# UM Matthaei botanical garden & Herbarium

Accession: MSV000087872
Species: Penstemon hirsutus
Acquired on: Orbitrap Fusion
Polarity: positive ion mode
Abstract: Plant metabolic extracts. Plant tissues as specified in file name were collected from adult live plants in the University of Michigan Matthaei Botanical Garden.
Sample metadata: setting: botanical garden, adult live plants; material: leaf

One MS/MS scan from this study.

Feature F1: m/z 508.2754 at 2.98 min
79.0551 = 16, 83.0499 = 12, 93.0704 = 12, 107.0860 = 31, 117.0702 = 29, 119.0857 = 11, 133.0647 = 21, 135.0806 = 105, 145.0647 = 16, 147.0440 = 49 C9H7O2+, 153.0910 = 22, 163.0755 = 163, 181.0861 = 999 C10H13O3+, 199.0966 = 207 C10H15O4+, 226.1436 = 104 C12H20NO3+, 291.1238 = 11, 309.1337 = 69, 327.1440 = 14, 390.2112 = 19, 508.2754 = 16 precursor
What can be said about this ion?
Formula C23H38O11 ([M+NH4]+), rings plus double bonds: 5. No structure assigned.
